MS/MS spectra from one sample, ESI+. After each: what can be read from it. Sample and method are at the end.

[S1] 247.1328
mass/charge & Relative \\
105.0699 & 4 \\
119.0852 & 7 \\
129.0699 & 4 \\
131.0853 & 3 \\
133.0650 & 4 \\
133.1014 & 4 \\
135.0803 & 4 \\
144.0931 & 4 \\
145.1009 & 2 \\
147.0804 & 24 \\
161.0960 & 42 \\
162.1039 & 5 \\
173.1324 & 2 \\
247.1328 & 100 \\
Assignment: The ion is C15H19O3+. Estimated probability 1.00. Elutes at 390 s.
Annotated peaks: 105.0699 C8H9+ | 119.0852 C9H11+ | 129.0699 C10H9+ | 131.0853 C10H11+ | 133.0650 C9H9O+ | 133.1014 C10H13+ | 135.0803 C9H11O+ | 144.0931 C11H12+• | 145.1009 C11H13+ | 147.0804 C10H11O+ | 161.0960 C11H13O+ | 162.1039 C11H14O+• | 173.1324 C13H17+ | 247.1328 C15H19O3+ (precursor)

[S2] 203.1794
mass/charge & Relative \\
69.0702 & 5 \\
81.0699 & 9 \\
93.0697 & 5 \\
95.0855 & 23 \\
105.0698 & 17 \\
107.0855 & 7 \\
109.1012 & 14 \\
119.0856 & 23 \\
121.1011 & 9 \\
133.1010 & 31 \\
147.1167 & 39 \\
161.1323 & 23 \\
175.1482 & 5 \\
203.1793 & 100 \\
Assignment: The ion is C15H23+. Estimated probability 1.00. Elutes at 449 s.
Annotated peaks: 69.0702 C5H9+ | 81.0699 C6H9+ | 93.0697 C7H9+ | 95.0855 C7H11+ | 105.0698 C8H9+ | 107.0855 C8H11+ | 109.1012 C8H13+ | 119.0856 C9H11+ | 121.1011 C9H13+ | 133.1010 C10H13+ | 147.1167 C11H15+ | 161.1323 C12H17+ | 175.1482 C13H19+ | 203.1793 C15H23+ (precursor)

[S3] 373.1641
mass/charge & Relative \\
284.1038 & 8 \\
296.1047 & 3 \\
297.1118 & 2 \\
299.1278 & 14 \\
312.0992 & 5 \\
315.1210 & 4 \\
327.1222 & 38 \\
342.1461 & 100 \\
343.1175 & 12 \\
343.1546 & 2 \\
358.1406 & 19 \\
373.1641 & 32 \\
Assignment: Ion formula probably C21H25O6+. Possibly formed in the source. Estimated probability 0.76. Elutes at 463 s.
Annotated peaks: 299.1278 C18H19O4+ | 327.1222 C19H19O5+ | 342.1461 C20H22O5+• | 343.1175 C19H19O6+ | 358.1406 C20H22O6+• | 373.1641 C21H25O6+ (precursor)

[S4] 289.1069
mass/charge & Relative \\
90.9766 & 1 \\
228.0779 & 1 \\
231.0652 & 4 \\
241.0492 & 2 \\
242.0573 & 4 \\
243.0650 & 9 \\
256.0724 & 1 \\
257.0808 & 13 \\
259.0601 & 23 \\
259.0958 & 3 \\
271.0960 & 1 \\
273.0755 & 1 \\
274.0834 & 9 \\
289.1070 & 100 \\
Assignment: 5,10-dimethoxy-2,2-dimethylpyrano[3,2-g]chromen-8-one, C16H16O5, [M+H]+, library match (level 2). SMILES COc1c2c(c(OC)c3oc(=O)ccc13)OC(C)(C)C=C2. Elutes at 476 s.
Annotated peaks: 231.0652 C13H11O4+ | 241.0492 C14H9O4+ | 242.0573 C14H10O4+• | 243.0650 C14H11O4+ | 257.0808 C15H13O4+ | 259.0601 C14H11O5+ | 259.0958 C15H15O4+ | 271.0960 C16H15O4+ | 273.0755 C15H13O5+ | 274.0834 C15H14O5+• | 289.1070 C16H17O5+ (precursor)

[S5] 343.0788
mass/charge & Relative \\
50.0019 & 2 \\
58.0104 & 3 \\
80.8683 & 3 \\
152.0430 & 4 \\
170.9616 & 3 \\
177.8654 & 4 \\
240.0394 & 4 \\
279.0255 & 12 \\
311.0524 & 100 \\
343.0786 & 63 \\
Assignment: The ion is C16H16NaO7+. Estimated probability 0.94. Elutes at 426 s.
Annotated peaks: 311.0524 C15H12NaO6+ | 343.0786 C16H16NaO7+ (precursor)

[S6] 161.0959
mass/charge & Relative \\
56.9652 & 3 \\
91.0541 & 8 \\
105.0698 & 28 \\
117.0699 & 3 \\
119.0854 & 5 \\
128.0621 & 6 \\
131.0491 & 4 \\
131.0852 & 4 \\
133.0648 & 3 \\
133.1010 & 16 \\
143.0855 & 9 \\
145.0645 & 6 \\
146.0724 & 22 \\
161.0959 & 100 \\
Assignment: The ion is C11H13O+. Estimated probability 1.00. Elutes at 392 s.
Annotated peaks: 91.0541 C7H7+ | 105.0698 C8H9+ | 117.0699 C9H9+ | 119.0854 C9H11+ | 128.0621 C10H8+• | 131.0491 C9H7O+ | 131.0852 C10H11+ | 133.0648 C9H9O+ | 133.1010 C10H13+ | 143.0855 C11H11+ | 145.0645 C10H9O+ | 146.0724 C10H10O+• | 161.0959 C11H13O+ (precursor)

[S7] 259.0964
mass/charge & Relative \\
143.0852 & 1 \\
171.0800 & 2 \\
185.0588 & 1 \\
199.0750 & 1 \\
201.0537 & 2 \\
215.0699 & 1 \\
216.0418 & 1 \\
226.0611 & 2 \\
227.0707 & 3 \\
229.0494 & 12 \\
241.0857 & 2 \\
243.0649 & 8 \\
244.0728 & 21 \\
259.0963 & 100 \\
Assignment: Likely formula C15H14O4 ([M+H]+, ion C15H15O4+). Estimated probability 0.96. Elutes at 426 s.
Annotated peaks: 143.0852 C11H11+ | 171.0800 C12H11O+ | 185.0588 C12H9O2+ | 199.0750 C13H11O2+ | 201.0537 C12H9O3+ | 227.0707 C14H11O3+ | 229.0494 C13H9O4+ | 241.0857 C15H13O3+ | 243.0649 C14H11O4+ | 244.0728 C14H12O4+• | 259.0963 C15H15O4+ (precursor)

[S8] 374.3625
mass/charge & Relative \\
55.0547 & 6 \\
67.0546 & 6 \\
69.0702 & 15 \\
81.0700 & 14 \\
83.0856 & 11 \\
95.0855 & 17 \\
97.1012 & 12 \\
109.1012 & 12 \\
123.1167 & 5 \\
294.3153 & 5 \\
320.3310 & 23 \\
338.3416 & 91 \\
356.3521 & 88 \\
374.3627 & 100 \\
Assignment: The ion is C22H48NO3+. Estimated probability 1.00. Elutes at 401 s.
Annotated peaks: 55.0547 C4H7+ | 67.0546 C5H7+ | 69.0702 C5H9+ | 81.0700 C6H9+ | 83.0856 C6H11+ | 95.0855 C7H11+ | 97.1012 C7H13+ | 109.1012 C8H13+ | 123.1167 C9H15+ | 294.3153 C20H40N+ | 320.3310 C22H42N+ | 338.3416 C22H44NO+ | 356.3521 C22H46NO2+ | 374.3627 C22H48NO3+ (precursor)

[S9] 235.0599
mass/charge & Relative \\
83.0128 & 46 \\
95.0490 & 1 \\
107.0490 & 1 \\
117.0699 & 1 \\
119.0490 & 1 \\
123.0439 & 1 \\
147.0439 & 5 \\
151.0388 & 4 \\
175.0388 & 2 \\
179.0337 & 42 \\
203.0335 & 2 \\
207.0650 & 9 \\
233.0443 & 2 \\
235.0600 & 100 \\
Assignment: Likely formula C12H10O5 ([M+H]+, ion C12H11O5+). Estimated probability 0.96. Elutes at 399 s.
Annotated peaks: 83.0128 C4H3O2+ | 147.0439 C9H7O2+ | 151.0388 C8H7O3+ | 179.0337 C9H7O4+ | 203.0335 C11H7O4+ | 207.0650 C11H11O4+ | 235.0600 C12H11O5+ (precursor)

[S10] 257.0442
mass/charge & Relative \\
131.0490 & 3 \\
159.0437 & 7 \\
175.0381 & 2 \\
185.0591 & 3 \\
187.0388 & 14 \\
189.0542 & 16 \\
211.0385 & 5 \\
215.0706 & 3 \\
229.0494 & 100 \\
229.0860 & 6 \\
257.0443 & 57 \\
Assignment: The ion is C14H9O5+. Estimated probability 0.99. Elutes at 392 s.
Annotated peaks: 159.0437 C10H7O2+ | 187.0388 C11H7O3+ | 211.0385 C13H7O3+ | 229.0494 C13H9O4+ | 257.0443 C14H9O5+ (precursor)

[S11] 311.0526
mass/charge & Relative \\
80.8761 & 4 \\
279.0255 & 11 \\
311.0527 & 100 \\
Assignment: The ion is C15H12NaO6+. Possibly formed in the source. Estimated probability 0.92. Elutes at 425 s.
Annotated peaks: 279.0255 C14H8NaO5+ | 311.0527 C15H12NaO6+ (precursor)

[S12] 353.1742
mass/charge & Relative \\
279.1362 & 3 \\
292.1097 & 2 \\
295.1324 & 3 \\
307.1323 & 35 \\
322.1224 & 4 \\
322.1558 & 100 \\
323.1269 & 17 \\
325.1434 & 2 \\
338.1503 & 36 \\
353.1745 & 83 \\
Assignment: Ion formula probably C22H25O4+. Estimated probability 0.59. Elutes at 463 s.
Annotated peaks: 307.1323 C20H19O3+ | 322.1558 C21H22O3+• | 323.1269 C20H19O4+ | 338.1503 C21H22O4+• | 353.1745 C22H25O4+ (precursor)

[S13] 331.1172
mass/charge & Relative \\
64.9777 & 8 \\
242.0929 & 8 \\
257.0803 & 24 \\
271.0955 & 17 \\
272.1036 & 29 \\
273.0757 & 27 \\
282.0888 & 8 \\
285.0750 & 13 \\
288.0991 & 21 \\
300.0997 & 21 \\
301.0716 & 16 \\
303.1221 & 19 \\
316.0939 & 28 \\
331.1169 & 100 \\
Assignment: The ion is C18H19O6+. Estimated probability 1.00. Elutes at 464 s.
Annotated peaks: 242.0929 C15H14O3+• | 257.0803 C15H13O4+ | 271.0955 C16H15O4+ | 272.1036 C16H16O4+• | 273.0757 C15H13O5+ | 282.0888 C17H14O4+• | 285.0750 C16H13O5+ | 288.0991 C16H16O5+• | 300.0997 C17H16O5+• | 301.0716 C16H13O6+ | 303.1221 C17H19O5+ | 316.0939 C17H16O6+• | 331.1169 C18H19O6+ (precursor)

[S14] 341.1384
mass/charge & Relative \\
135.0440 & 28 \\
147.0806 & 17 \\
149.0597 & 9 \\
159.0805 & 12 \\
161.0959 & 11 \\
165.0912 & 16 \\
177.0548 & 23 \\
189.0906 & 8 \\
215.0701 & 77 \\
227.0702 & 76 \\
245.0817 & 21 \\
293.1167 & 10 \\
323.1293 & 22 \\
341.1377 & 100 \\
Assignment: The ion is C20H21O5+. Estimated probability 0.99. Elutes at 455 s.
Annotated peaks: 135.0440 C8H7O2+ | 147.0806 C10H11O+ | 149.0597 C9H9O2+ | 159.0805 C11H11O+ | 161.0959 C11H13O+ | 165.0912 C10H13O2+ | 177.0548 C10H9O3+ | 189.0906 C12H13O2+ | 215.0701 C13H11O3+ | 227.0702 C14H11O3+ | 293.1167 C19H17O3+ | 341.1377 C20H21O5+ (precursor)

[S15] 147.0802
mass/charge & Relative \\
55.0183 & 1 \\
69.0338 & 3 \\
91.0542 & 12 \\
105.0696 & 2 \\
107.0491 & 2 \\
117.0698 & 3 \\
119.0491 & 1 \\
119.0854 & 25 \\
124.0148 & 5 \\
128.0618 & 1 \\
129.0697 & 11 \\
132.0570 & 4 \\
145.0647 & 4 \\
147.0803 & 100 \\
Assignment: The ion is C10H11O+. Class: Benzene and substituted derivatives. Estimated probability 1.00. Elutes at 391 s.
Annotated peaks: 69.0338 C4H5O+ | 91.0542 C7H7+ | 105.0696 C8H9+ | 107.0491 C7H7O+ | 117.0698 C9H9+ | 119.0854 C9H11+ | 129.0697 C10H9+ | 132.0570 C9H8O+• | 147.0803 C10H11O+ (precursor)

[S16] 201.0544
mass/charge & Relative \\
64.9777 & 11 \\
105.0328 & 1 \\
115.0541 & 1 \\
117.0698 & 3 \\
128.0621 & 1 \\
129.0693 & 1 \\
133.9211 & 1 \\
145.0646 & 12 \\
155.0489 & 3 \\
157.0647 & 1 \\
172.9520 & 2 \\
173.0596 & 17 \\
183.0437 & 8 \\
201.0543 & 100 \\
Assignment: The ion is C12H9O3+. Estimated probability 1.00. Elutes at 428 s.
Annotated peaks: 105.0328 C7H5O+ | 115.0541 C9H7+ | 117.0698 C9H9+ | 129.0693 C10H9+ | 145.0646 C10H9O+ | 155.0489 C11H7O+ | 157.0647 C11H9O+ | 173.0596 C11H9O2+ | 183.0437 C12H7O2+ | 201.0543 C12H9O3+ (precursor)

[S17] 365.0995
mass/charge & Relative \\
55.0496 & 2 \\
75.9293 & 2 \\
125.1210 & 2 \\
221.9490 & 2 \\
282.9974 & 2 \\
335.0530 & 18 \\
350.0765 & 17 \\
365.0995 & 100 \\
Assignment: Likely formula C19H18O6 ([M+Na]+, ion C19H18NaO6+). Estimated probability 0.95. Elutes at 455 s.
Candidates for C19H18O6 [M+Na]+, with the chance of each: Scutellarein tetramethyl ether, COc1ccc(-c2cc(=O)c3c(OC)c(OC)c(OC)cc3o2)cc1 (0.30) | 6-Demethoxytangeretin, COc1ccc(-c2cc(=O)c3c(OC)cc(OC)c(OC)c3o2)cc1 (0.10) | 2-(4-hydroxy-3-methylphenyl)-5,6,7-trimethoxychromen-4-one, COc1cc2oc(-c3ccc(O)c(C)c3)cc(=O)c2c(OC)c1OC (0.05) | other (0.55)
Annotated peaks: 335.0530 C17H12NaO6+ | 350.0765 C18H15NaO6+• | 365.0995 C19H18NaO6+ (precursor)

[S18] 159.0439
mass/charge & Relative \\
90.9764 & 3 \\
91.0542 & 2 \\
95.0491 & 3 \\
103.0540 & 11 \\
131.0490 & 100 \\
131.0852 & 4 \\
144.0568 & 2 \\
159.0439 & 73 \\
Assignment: The ion is C10H7O2+. Estimated probability 1.00. Elutes at 396 s.
Annotated peaks: 103.0540 C8H7+ | 131.0490 C9H7O+ | 159.0439 C10H7O2+ (precursor)

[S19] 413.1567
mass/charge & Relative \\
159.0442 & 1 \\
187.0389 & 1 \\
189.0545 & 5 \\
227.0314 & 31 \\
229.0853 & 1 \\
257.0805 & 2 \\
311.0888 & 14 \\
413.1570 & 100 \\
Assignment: Likely formula C21H26O7 ([M+Na]+, ion C21H26NaO7+). Class: Coumarins and derivatives. Estimated probability 0.99. Elutes at 395 s.
Candidates for C21H26O7 [M+Na]+, with the chance of each: C=C(COC(=O)CC(C)C)C(O)C(OC)c1c(OC)ccc2ccc(=O)oc12 (0.14) | other (0.86)
Annotated peaks: 189.0545 C11H9O3+ | 227.0314 C11H8NaO4+ | 257.0805 C15H13O4+ | 311.0888 C16H16NaO5+ | 413.1570 C21H26NaO7+ (precursor)

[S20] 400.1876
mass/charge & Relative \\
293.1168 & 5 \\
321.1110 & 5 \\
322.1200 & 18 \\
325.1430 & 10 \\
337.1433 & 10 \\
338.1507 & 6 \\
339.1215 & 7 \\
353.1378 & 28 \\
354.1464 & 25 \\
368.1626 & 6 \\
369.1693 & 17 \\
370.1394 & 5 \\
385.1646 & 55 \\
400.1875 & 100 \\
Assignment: Unknown. Elutes at 465 s.

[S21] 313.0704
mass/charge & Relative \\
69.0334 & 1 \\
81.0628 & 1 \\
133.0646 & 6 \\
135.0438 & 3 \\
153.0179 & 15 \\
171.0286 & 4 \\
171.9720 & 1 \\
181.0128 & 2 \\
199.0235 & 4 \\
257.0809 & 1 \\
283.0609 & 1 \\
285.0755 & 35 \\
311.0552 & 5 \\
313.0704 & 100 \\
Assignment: The ion is C17H13O6+. Class: Flavonoids. Estimated probability 1.00. Elutes at 459 s.
Annotated peaks: 133.0646 C9H9O+ | 135.0438 C8H7O2+ | 153.0179 C7H5O4+ | 171.0286 C7H7O5+ | 181.0128 C8H5O5+ | 199.0235 C8H7O6+ | 285.0755 C16H13O5+ | 313.0704 C17H13O6+ (precursor)

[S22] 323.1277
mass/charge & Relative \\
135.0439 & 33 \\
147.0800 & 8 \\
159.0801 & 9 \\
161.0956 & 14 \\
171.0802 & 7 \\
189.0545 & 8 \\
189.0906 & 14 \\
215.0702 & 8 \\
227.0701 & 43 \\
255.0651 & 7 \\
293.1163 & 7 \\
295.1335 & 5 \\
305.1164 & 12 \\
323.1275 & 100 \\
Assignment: The ion is C20H19O4+. Estimated probability 0.99. Elutes at 455 s.
Annotated peaks: 135.0439 C8H7O2+ | 147.0800 C10H11O+ | 159.0801 C11H11O+ | 161.0956 C11H13O+ | 171.0802 C12H11O+ | 189.0545 C11H9O3+ | 189.0906 C12H13O2+ | 215.0702 C13H11O3+ | 227.0701 C14H11O3+ | 255.0651 C15H11O4+ | 293.1163 C19H17O3+ | 295.1335 C19H19O3+ | 305.1164 C20H17O3+ | 323.1275 C20H19O4+ (precursor)

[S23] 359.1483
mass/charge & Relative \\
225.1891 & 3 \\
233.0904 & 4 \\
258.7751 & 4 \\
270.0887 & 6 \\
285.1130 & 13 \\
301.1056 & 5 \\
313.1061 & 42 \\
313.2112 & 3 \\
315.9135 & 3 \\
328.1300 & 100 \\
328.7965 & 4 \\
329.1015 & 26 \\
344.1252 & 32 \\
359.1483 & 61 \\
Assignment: The ion is C20H23O6+. Estimated probability 0.99. Elutes at 465 s.
Candidates for C20H22O6 [M+H]+, with the chance of each: 1,2,3,6,7,8-hexamethoxyanthracene, COc1cc2cc3cc(OC)c(OC)c(OC)c3cc2c(OC)c1OC (0.09) | COc1cc2c(ccc3cc(OC)c(OC)c(OC)c32)c(OC)c1OC (in silico) (0.07) | 1,2,3,6,7,8-hexamethoxyphenanthrene, COc1cc2c(ccc3c(OC)c(OC)c(OC)cc32)c(OC)c1OC (0.07) | 2,3,4,5,6,7-hexamethoxyphenanthrene, COc1cc2ccc3cc(OC)c(OC)c(OC)c3c2c(OC)c1OC (0.04) | other (0.73)
Annotated peaks: 285.1130 C17H17O4+ | 313.1061 C18H17O5+ | 328.1300 C19H20O5+• | 329.1015 C18H17O6+ | 344.1252 C19H20O6+• | 359.1483 C20H23O6+ (precursor)

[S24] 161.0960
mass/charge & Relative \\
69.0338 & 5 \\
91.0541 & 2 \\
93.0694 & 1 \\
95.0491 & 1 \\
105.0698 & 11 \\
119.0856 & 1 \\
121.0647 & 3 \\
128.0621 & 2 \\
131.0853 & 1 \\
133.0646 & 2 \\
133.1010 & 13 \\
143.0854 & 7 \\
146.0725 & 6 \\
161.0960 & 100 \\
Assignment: The ion is C11H13O+. Estimated probability 1.00. Elutes at 413 s.
Annotated peaks: 69.0338 C4H5O+ | 91.0541 C7H7+ | 93.0694 C7H9+ | 95.0491 C6H7O+ | 105.0698 C8H9+ | 119.0856 C9H11+ | 121.0647 C8H9O+ | 128.0621 C10H8+• | 131.0853 C10H11+ | 133.0646 C9H9O+ | 133.1010 C10H13+ | 143.0854 C11H11+ | 146.0725 C10H10O+• | 161.0960 C11H13O+ (precursor)

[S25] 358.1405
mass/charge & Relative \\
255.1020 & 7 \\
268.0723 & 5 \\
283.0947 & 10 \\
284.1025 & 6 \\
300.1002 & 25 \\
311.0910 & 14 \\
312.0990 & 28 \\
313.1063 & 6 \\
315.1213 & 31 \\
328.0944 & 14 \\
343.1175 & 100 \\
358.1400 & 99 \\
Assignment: Not annotated. Elutes at 464 s.

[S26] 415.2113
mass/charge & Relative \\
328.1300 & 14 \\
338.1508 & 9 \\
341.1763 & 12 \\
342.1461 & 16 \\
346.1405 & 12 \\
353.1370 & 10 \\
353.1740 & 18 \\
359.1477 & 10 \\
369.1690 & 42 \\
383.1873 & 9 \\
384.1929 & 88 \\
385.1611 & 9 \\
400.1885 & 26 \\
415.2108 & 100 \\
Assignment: The ion is C24H31O6+. Class: Tannins. Estimated probability 1.00. Elutes at 460 s.
Annotated peaks: 328.1300 C19H20O5+• | 338.1508 C21H22O4+• | 342.1461 C20H22O5+• | 346.1405 C19H22O6+• | 353.1370 C21H21O5+ | 353.1740 C22H25O4+ | 359.1477 C20H23O6+ | 369.1690 C22H25O5+ | 384.1929 C23H28O5+• | 400.1885 C23H28O6+• | 415.2108 C24H31O6+ (precursor)

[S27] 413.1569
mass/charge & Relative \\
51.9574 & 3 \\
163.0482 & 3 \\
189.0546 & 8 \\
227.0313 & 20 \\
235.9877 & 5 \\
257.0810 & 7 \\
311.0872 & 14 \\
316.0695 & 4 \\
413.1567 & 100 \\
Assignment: Likely formula C21H26O7 ([M+Na]+, ion C21H26NaO7+). Class: Coumarins and derivatives. Estimated probability 0.96. Elutes at 440 s.
Candidates for C21H26O7 [M+Na]+, with the chance of each: C=C(COC(=O)CC(C)C)C(O)C(OC)c1c(OC)ccc2ccc(=O)oc12 (0.14) | other (0.86)
Annotated peaks: 189.0546 C11H9O3+ | 227.0313 C11H8NaO4+ | 257.0810 C15H13O4+ | 413.1567 C21H26NaO7+ (precursor)

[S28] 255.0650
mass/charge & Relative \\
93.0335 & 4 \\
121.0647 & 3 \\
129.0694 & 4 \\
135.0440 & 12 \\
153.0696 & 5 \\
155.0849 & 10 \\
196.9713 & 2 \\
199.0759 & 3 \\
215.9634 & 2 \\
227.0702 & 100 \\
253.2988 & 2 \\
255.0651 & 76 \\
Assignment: The ion is C15H11O4+. Estimated probability 1.00. Elutes at 456 s.
Annotated peaks: 135.0440 C8H7O2+ | 153.0696 C12H9+ | 155.0849 C12H11+ | 227.0702 C14H11O3+ | 255.0651 C15H11O4+ (precursor)

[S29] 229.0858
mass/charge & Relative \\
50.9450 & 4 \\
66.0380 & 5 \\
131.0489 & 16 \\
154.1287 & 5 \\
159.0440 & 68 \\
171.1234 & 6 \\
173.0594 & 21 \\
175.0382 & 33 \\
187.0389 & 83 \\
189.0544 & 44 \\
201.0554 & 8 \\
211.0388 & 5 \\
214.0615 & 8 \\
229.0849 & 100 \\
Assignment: The ion is C14H13O3+. Class: Coumarins and derivatives. Estimated probability 1.00. Elutes at 398 s.
Annotated peaks: 131.0489 C9H7O+ | 159.0440 C10H7O2+ | 173.0594 C11H9O2+ | 175.0382 C10H7O3+ | 187.0389 C11H7O3+ | 189.0544 C11H9O3+ | 201.0554 C12H9O3+ | 229.0849 C14H13O3+ (precursor)

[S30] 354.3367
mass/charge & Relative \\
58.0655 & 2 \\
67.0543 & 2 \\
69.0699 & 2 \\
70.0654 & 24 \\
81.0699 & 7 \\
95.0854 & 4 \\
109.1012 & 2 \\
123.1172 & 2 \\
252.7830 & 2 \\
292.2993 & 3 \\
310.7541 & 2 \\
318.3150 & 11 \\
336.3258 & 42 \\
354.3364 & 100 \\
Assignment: Likely formula C22H43NO2 ([M+H]+, ion C22H44NO2+). Estimated probability 0.78. Elutes at 384 s.
Candidates for C22H43NO2 [M+H]+, with the chance of each: CC(=O)CCCCCCCCCCCCCCC1CCC(O)C(C)N1 (in silico) (0.10) | other (0.90)
Annotated peaks: 58.0655 C3H8N+ | 67.0543 C5H7+ | 69.0699 C5H9+ | 70.0654 C4H8N+ | 81.0699 C6H9+ | 95.0854 C7H11+ | 109.1012 C8H13+ | 123.1172 C9H15+ | 292.2993 C20H38N+ | 318.3150 C22H40N+ | 336.3258 C22H42NO+ | 354.3364 C22H44NO2+ (precursor)

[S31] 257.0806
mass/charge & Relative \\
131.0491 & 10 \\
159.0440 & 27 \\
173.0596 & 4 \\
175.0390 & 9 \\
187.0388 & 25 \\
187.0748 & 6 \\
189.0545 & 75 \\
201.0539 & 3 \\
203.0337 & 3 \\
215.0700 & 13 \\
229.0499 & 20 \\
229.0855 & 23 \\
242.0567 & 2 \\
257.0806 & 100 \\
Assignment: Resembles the [M+H-H2O]+ spectrum of Micromarin F (COc1ccc2ccc(=O)oc2c1CC=C(C)CO, m/z 243.1016); the precursor differs by +O -H2. That gives C15H13O4+. The link is tentative. Elutes at 394 s.
Annotated peaks: 131.0491 C9H7O+ | 159.0440 C10H7O2+ | 173.0596 C11H9O2+ | 175.0390 C10H7O3+ | 187.0388 C11H7O3+ | 187.0748 C12H11O2+ | 189.0545 C11H9O3+ | 201.0539 C12H9O3+ | 203.0337 C11H7O4+ | 215.0700 C13H11O3+ | 229.0499 C13H9O4+ | 229.0855 C14H13O3+ | 257.0806 C15H13O4+ (precursor)

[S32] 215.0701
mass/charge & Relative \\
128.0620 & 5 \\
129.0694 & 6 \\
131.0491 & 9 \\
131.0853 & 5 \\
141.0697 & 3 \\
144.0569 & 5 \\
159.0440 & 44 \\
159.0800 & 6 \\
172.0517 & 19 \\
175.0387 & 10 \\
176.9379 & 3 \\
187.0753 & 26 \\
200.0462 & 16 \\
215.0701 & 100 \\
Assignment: The ion is C13H11O3+. Estimated probability 0.99. Elutes at 395 s.
Annotated peaks: 128.0620 C10H8+• | 129.0694 C10H9+ | 131.0491 C9H7O+ | 131.0853 C10H11+ | 141.0697 C11H9+ | 144.0569 C10H8O+• | 159.0440 C10H7O2+ | 159.0800 C11H11O+ | 172.0517 C11H8O2+• | 175.0387 C10H7O3+ | 187.0753 C12H11O2+ | 200.0462 C12H8O3+• | 215.0701 C13H11O3+ (precursor)

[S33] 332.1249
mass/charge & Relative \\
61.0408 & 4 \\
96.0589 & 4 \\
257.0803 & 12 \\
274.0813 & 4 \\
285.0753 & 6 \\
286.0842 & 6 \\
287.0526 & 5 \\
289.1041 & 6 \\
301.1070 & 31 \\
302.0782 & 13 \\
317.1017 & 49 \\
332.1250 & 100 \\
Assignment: Unassigned. Elutes at 466 s.

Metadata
Instrument: Q Exactive
Preparation in this study: Pooled natural product library plates 8, 10, 18, 20 and 28 analysed by LC-MS/MS on a Q Exactive with varying in-source fragmentation energies and ddMS2 collision energies.
Sample metadata: material: NIH natural products library pooled plates 8, 10, 18, 20, 28; run type: standard
Data set: IIN - Benchmarking dataset - NIH Natural Products - Dilutions and in-source fragmentation experiments
Repository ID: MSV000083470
